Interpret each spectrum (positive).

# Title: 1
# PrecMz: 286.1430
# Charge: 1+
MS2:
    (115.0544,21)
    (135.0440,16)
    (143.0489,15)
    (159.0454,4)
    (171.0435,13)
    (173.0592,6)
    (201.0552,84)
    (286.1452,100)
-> [M+H]+ of Piperine (C17H19NO3); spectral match. c1cc(C=CC=CC(=O)N2CCCCC2)cc2c1OCO2 Isomers are not excluded. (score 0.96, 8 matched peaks). Retention time: 40 s.
Assigned peaks: m/z 115.0544 C9H7+ | m/z 135.0440 C8H7O2+ | m/z 143.0489 C10H7O+ | m/z 159.0454 C10H7O2+ | m/z 171.0435 C11H7O2+ | m/z 173.0592 C11H9O2+ | m/z 201.0552 C12H9O3+ | m/z 286.1452 C17H20NO3+ (precursor)

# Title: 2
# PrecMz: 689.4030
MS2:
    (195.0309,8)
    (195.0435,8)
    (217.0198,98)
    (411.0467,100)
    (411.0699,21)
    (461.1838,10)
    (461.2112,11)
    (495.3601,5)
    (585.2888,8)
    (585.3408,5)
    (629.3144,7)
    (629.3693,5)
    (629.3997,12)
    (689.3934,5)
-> Not annotated. Retention time: 94 s.

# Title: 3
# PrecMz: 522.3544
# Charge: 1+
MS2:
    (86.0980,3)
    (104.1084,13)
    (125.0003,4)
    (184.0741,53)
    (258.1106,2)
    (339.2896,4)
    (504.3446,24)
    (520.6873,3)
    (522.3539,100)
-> [M+H]+ of LPC 18:1, C26H52NO7P (rule-based lipid annotation). Retention time: 110 s.
Assigned peaks: m/z 104.1084 C5H14NO+ | m/z 125.0003 C2H6O4P+ | m/z 184.0741 C5H15NO4P+ | m/z 339.2896 C21H39O3+ | m/z 504.3446 C26H51NO6P+ | m/z 522.3539 C26H53NO7P+ (precursor)

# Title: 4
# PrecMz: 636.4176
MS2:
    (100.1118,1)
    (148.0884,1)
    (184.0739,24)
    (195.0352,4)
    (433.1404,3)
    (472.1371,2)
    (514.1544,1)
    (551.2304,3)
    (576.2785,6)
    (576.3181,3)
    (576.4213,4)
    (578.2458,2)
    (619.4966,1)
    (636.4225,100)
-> Not annotated. Retention time: 134 s.

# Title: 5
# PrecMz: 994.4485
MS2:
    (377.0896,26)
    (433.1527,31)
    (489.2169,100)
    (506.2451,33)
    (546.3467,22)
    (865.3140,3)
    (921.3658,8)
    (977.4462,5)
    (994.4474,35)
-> No confident match or formula. Retention time: 137 s.

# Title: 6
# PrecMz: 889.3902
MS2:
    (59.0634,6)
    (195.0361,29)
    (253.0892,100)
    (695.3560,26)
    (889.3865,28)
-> Unknown. Retention time: 164 s.

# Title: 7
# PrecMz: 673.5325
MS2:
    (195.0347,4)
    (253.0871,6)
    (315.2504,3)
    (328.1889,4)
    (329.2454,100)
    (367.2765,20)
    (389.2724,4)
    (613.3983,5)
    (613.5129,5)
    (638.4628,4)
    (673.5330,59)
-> Unassigned. Retention time: 200 s.

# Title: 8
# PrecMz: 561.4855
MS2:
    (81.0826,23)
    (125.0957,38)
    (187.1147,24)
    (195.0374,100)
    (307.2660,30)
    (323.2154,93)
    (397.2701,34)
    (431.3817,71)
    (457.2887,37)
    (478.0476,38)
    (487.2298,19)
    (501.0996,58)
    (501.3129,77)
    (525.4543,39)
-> Unknown. Retention time: 223 s.

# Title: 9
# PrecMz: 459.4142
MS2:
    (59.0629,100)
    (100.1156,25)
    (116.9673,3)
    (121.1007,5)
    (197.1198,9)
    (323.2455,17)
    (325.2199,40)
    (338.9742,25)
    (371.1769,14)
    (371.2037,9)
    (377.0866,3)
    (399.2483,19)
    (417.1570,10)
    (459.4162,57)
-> Unknown. Retention time: 226 s.

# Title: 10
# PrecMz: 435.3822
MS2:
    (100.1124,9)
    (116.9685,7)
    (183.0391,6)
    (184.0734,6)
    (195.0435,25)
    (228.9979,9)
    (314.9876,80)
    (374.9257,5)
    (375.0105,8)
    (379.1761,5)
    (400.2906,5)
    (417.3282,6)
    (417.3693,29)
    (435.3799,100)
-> Unknown. Retention time: 240 s.

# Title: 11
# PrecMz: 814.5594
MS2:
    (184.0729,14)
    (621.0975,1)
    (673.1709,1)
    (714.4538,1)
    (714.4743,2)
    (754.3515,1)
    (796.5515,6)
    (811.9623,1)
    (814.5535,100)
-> No annotation. Retention time: 242 s.

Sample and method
Organism or sample type: Homo sapiens
Sample: method: QTOF positive mode; material: blood plasma; time: baseline before first ECT; treatment: electroconvulsive therapy; clinical group: treatment-resistant depression
Dataset: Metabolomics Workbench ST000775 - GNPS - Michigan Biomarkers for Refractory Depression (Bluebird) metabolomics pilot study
Tags: Metabolomics Workbench, ST000775, MS analysis
